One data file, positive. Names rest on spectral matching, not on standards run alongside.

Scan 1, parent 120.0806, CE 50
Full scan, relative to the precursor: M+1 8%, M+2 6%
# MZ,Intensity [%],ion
120.081,100,C8H10N+ precursor
103.054,45,C8H7+ (loss of NH3)
93.070,9,C7H9+ (loss of HCN)
91.054,5,C7H7+ (loss of CH3N)
105.045,2,
Result: The ion is C8H10N+. May be an in-source fragment. Elutes at 4.9 min.

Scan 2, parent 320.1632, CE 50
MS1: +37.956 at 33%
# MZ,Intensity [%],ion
86.096,100,C5H12N+
56.050,65,C3H6N+
217.137,48,C10H21N2OS+
172.116,47,C9H18NS+
104.053,43,C4H10NS+
61.011,43,C2H5S+
69.070,22,C5H9+
67.057,14,
84.081,14,C5H10N+
71.085,14,C5H11+
Result: Ion C13H26N3O4S+, likely [M+H]+ of C13H25N3O4S; structure open. Elutes at 4.9 min.
Ranked candidates for C13H25N3O4S [M+H]+: Met-Ile-Gly, CCC(C)C(NC(=O)C(N)CCSC)C(=O)NCC(=O)O (0.35); Met-Leu-Gly, CSCCC(N)C(=O)NC(CC(C)C)C(=O)NCC(=O)O (0.08); none of these (0.57)

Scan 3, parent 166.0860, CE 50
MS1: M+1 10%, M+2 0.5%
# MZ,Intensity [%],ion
120.081,100,C8H10N+ (loss of CH2O2)
103.054,12,C8H7+ (loss of CH5NO2)
Result: Neutral formula C9H11NO2 ([M+H]+); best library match Phenylalanine, SMILES NC(Cc1ccccc1)C(=O)O. Elutes at 4.9 min.

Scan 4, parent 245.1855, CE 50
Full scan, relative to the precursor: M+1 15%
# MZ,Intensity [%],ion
86.096,100,C5H12N+
70.065,26,C4H8N+
98.060,20,C5H8NO+
120.081,15,C8H10N+
91.054,14,C7H7+
217.133,10,
69.070,8,C5H9+
84.081,7,C5H10N+
200.107,7,
132.101,4,C6H14NO2+
Result: Ion C12H25N2O3+, likely [M+H]+ of C12H24N2O3; structure open. Elutes at 4.9 min.
Ranked candidates for C12H24N2O3 [M+H]+: Isoleucylisoleucine, CCC(C)C(N)C(=O)NC(C(=O)O)C(C)CC (0.08); H-Leu-Ile-OH, CCC(C)C(NC(=O)C(N)CC(C)C)C(=O)O (0.06); Leucylleucine, CC(C)CC(N)C(=O)NC(CC(C)C)C(=O)O (0.05); H-Ile-Leu-OH, CCC(C)C(N)C(=O)NC(CC(C)C)C(=O)O (0.04); none of these (0.77)

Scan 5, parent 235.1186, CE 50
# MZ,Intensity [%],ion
110.071,100,C5H8N3+
235.119,72,C11H15N4O2+ precursor
70.065,37,C4H8N+
82.052,24,
162.103,15,C9H12N3+ (loss of C2H3NO2)
106.073,12,
189.147,11,
105.069,11,
120.081,10,
217.108,9,C11H13N4O+ (loss of H2O)
83.060,8,C4H7N2+
166.061,6,C7H8N3O2+ (loss of C4H7N)
132.081,6,
133.085,6,
133.871,6,
81.045,5,C4H5N2+
56.028,5,
121.084,5,
Result: C11H14N4O2, [M+H]+: Cyclo(his-pro) or an isomer (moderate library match). O=C1NC(Cc2cnc[nH]2)C(=O)N2CCCC12. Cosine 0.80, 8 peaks. Elutes at 4.8 min.

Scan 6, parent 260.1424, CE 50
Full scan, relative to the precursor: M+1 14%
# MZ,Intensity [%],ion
195.113,100,C10H15N2O2+ (loss of CH7NS)
139.086,51,C7H11N2O+
243.116,42,C11H19N2O2S+ (loss of NH3)
84.081,31,C5H10N+
167.118,18,C9H15N2O+ (loss of C2H7NOS)
84.044,16,C4H6NO+
177.102,10,C10H13N2O+ (loss of CH9NOS)
111.055,9,C5H7N2O+
260.143,9,C11H22N3O2S+ precursor
56.049,8,C3H6N+
112.075,7,C6H10NO+
150.092,7,C9H12NO+
61.011,7,C2H5S+
139.050,6,C6H7N2O2+
111.092,6,C6H11N2+
129.102,6,C6H13N2O+
122.097,5,C8H12N+
167.082,5,C8H11N2O2+ (loss of C3H11NS)
Result: The ion is C11H22N3O2S+. Elutes at 4.9 min.

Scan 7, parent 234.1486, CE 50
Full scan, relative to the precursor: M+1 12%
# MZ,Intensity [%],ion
105.070,100,C8H9+
188.143,53,C13H18N+ (loss of CH2O2)
132.081,45,C9H10N+
120.081,38,C8H10N+
103.054,22,C8H7+
119.073,20,C8H9N+•
129.070,12,C10H9+
69.070,12,C5H9+
86.096,11,C5H12N+
234.149,11,C14H20NO2+ precursor
146.097,11,C10H12N+ (loss of C4H8O2)
91.054,10,C7H7+
79.054,9,C6H7+
117.057,7,
107.049,6,C7H7O+
131.050,4,
Result: The ion is C14H20NO2+. Elutes at 4.9 min.

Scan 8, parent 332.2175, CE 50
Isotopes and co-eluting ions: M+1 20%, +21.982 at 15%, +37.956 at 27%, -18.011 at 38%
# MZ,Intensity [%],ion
91.054,100,C7H7+
86.096,47,C5H12N+
58.065,42,C3H8N+
187.144,29,C9H19N2O2+
240.268,22,
74.060,13,C3H8NO+
173.128,8,C8H17N2O2+
72.081,7,C4H10N+
101.071,6,C4H9N2O+
69.070,6,C5H9+
142.123,5,C8H16NO+
56.049,5,C3H6N+
Result: Ion C15H30N3O5+, likely [M+H]+ of C15H29N3O5; structure open. Elutes at 4.9 min.
Ranked candidates for C15H29N3O5 [M+H]+: Ile-Thr-Val, CCC(C)C(N)C(=O)NC(C(=O)NC(C(=O)O)C(C)C)C(C)O (0.50); Leu-Thr-Val, CC(C)CC(N)C(=O)NC(C(=O)NC(C(=O)O)C(C)C)C(C)O (0.08); none of these (0.42)

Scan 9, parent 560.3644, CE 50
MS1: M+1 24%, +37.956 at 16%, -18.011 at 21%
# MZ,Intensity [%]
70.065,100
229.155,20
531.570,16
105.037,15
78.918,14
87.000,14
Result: Not annotated. Elutes at 4.8 min.

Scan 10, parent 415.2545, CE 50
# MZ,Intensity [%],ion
70.065,100,C4H8N+
72.081,30,C4H10N+
171.113,13,C8H15N2O2+
169.134,12,C9H17N2O+
74.060,7,C3H8NO+
199.108,6,C9H15N2O3+
197.129,4,
Result: Ion C19H35N4O6+, likely [M+H]+ of C19H34N4O6; structure open. Elutes at 4.8 min.
Ranked candidates for C19H34N4O6 [M+H]+: CC(C)C(NC(=O)C(NC(=O)C1CCCN1C(=O)C(N)C(C)O)C(C)C)C(=O)O (in silico) (0.21); none of these (0.79)

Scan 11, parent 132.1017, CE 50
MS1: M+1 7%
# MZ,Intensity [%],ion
86.096,100,C5H12N+ (loss of CH2O2)
88.103,22,
44.049,19,C2H6N+ (loss of C4H8O2)
87.100,11,
Result: The ion is C6H14NO2+. May be an in-source fragment. Elutes at 4.8 min.

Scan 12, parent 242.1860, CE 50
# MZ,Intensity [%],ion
225.159,100,C12H21N2O2+ (loss of NH3)
84.081,86,C5H10N+
141.102,74,C7H13N2O+
86.096,59,C5H12N+
85.040,42,C3H5N2O+
113.108,34,C6H13N2+
197.165,29,C11H21N2O+ (loss of CH3NO)
112.076,29,C6H10NO+
152.143,28,C10H18N+ (loss of C2H6N2O2)
242.187,27,C12H24N3O2+ precursor
67.054,16,C5H7+
96.081,15,C6H10N+
129.102,14,C6H13N2O+
183.112,12,C9H15N2O2+ (loss of C3H9N)
69.070,10,C5H9+
113.035,9,C4H5N2O2+
Result: Ion C12H24N3O2+, likely [M+H]+ of C12H23N3O2; structure open. Elutes at 4.9 min.
Ranked candidates for C12H23N3O2 [M+H]+: 3-(4-aminobutyl)-6-(2-methylpropyl)piperazine-2,5-dione, CC(C)CC1NC(=O)C(CCCCN)NC1=O (0.34); 3-(4-aminobutyl)-6-[(2S)-butan-2-yl]piperazine-2,5-dione, CCC(C)C1NC(=O)C(CCCCN)NC1=O (in silico) (0.12); none of these (0.54)

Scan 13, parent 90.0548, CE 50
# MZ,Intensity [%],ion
44.049,100,C2H6N+ (loss of CH2O2)
90.055,6,C3H8NO2+ precursor
72.081,4,
Result: The ion is C3H8NO2+. May be an in-source fragment. Elutes at 4.9 min.

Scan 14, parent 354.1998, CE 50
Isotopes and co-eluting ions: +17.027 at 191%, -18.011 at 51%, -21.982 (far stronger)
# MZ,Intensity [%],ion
255.132,100,C10H20N2NaO4+ (loss of C5H9NO)
354.201,69,C15H29N3NaO5+ precursor
310.174,53,C13H25N3NaO4+ (loss of C2H4O)
211.107,35,C10H15N2O3+
86.096,32,C5H12N+
84.044,29,C4H6NO+
142.047,22,C4H9NNaO3+
152.107,22,C9H14NO+
82.065,17,C5H8N+
105.124,16,
Result: Ion C15H29N3NaO5+, likely [M+Na]+ of C15H29N3O5; structure open. Elutes at 4.8 min.

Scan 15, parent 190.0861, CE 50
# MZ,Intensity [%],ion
144.081,100,C10H10N+ (loss of CH2O2)
190.086,44,C11H12NO2+ precursor
105.069,32,C8H9+ (loss of C3H3NO2)
47.030,28,
180.811,27,
172.857,24,
Result: Ion C11H12NO2+, likely [M+H]+ of C11H11NO2; structure open. Elutes at 4.9 min.

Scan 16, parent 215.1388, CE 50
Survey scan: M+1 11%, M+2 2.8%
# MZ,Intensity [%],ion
70.065,100,C4H8N+ pyrrolinium (proline/pyrrolidine immonium)
116.070,5,C5H10NO2+ from *NC(C(=O)O)C(C)C
72.081,5,C4H10N+ valine immonium
Result: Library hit: H-Pro-Val-OH; C10H18N2O3; [M+H]+; O=C(O)C(NC(=O)C1CCCN1)C(C)C. Elutes at 4.9 min.

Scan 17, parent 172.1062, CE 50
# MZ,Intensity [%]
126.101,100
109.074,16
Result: Unassigned. Elutes at 4.9 min.

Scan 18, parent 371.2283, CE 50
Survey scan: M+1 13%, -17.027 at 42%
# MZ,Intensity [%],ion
70.065,100,C4H8N+
127.086,52,C6H11N2O+
155.081,35,C7H11N2O2+
72.081,16,C4H10N+
96.081,5,C6H10N+
Result: Ion C17H31N4O5+, likely [M+H]+ of C17H30N4O5; structure open. Elutes at 4.9 min.
Ranked candidates for C17H30N4O5 [M+H]+: CC(C)C(NC(=O)C(NC(=O)C1CCCN1C(=O)CN)C(C)C)C(=O)O (in silico) (0.22); none of these (0.78)

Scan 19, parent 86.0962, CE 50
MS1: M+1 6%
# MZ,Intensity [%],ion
44.049,100,C2H6N+ (loss of C3H6)
86.096,44,C5H12N+ precursor
43.054,39,C3H7+ (loss of C2H5N)
41.038,27,C3H5+ (loss of C2H7N)
42.034,6,C2H4N+ (loss of C3H8)
69.070,5,C5H9+ (loss of NH3)
Result: The ion is C5H12N+. Elutes at 4.9 min.

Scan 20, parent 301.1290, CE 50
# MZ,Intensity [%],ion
110.071,100,C5H8N3+
301.129,37,C15H17N4O3+ precursor
136.075,20,C8H10NO+
228.113,18,C13H14N3O+ (loss of C2H3NO2)
82.052,18,
83.060,11,C4H7N2+
273.135,10,C14H17N4O2+ (loss of CO)
81.045,7,C4H5N2+
95.060,7,C5H7N2+
107.049,7,C7H7O+
93.045,6,C5H5N2+
166.061,6,C7H8N3O2+
91.054,5,C7H7+
119.049,5,C8H7O+
Result: Ion C15H17N4O3+, likely [M+H]+ of C15H16N4O3; structure open. Likely class: Carboxylic acids and derivatives. Elutes at 4.8 min.
Ranked candidates: O=C1NC(Cc2cnc[nH]2)C(=O)NC1Cc1ccc(O)cc1 as [M+H]+ (in silico) (0.19); YH dipeptide, NC(Cc1ccc(O)cc1)C(=O)NC(Cc1cnc[nH]1)C(=O)O as [M+H-H2O]+ (0.05); none of these (0.76)

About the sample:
Organism: Escherichia coli
Acquired on: Thermo Orbitrap Exploris 240
Material: culture supernatant
Time: 4 h
Dose: 4x MIC
Strain: clinical isolate
Study: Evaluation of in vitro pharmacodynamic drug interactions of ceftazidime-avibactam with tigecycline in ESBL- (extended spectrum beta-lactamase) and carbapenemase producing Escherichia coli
